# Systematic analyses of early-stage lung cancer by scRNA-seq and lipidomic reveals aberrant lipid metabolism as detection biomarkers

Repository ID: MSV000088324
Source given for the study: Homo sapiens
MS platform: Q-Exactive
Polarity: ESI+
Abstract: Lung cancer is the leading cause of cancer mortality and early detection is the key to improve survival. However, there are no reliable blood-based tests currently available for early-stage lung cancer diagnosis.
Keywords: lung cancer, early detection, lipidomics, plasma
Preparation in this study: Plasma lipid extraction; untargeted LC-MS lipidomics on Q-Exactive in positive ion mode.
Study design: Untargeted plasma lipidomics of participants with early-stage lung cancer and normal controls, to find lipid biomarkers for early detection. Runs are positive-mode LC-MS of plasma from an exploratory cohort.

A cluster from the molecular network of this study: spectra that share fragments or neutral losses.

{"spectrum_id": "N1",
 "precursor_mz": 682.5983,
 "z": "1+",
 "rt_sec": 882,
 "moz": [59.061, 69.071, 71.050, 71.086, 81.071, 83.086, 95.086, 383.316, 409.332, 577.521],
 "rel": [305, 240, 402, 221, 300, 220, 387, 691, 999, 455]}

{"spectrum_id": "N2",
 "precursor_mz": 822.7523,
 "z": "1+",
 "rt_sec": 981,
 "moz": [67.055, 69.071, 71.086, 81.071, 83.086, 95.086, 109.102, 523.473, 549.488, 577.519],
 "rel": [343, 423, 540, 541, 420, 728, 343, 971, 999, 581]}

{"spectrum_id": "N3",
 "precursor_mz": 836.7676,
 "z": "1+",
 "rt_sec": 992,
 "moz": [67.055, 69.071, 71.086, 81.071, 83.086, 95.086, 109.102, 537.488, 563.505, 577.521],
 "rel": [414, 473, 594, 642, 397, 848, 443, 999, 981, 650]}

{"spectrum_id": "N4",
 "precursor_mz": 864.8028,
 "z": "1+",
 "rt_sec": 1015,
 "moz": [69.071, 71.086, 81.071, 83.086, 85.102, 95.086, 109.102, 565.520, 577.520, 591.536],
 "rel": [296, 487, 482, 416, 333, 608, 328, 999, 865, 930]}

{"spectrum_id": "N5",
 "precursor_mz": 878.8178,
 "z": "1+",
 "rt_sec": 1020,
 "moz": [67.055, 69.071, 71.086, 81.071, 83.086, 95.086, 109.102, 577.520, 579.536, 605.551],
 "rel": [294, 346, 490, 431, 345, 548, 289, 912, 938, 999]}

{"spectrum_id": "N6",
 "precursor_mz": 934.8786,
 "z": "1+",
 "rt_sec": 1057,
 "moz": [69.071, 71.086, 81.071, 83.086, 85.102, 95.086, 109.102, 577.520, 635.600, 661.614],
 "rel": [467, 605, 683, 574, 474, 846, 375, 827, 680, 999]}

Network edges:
N3 = N2 +CH2 (14.015)
N5 = N2 +C4H8 (56.065)
N4 = N2 +C3H6 (42.050)
N6 = N2 +C8H16 (112.126)
N2 = N1 +C10H20 (140.154)

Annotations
N2: [M+NH4]+ of TG 48:1, C51H96O6 (rule-based lipid annotation). Sum composition; the individual chains are not resolved.
N3: triacylglycerol; TG 49:1; C52H98O6; [M+NH4]+.
N5: [M+NH4]+ of TG 52:1, C55H104O6 (rule-based lipid annotation). Sum composition; the individual chains are not resolved.
N4: triacylglycerol; TG 51:1; C54H102O6; [M+NH4]+.
N6: The ion is C59H116NO6+. Likely class: Glycerolipids. Estimated probability 0.99.
N1: Level 3: TG 38:1 | C41H76O6 | [M+NH4]+. Sum composition; the individual chains are not resolved.
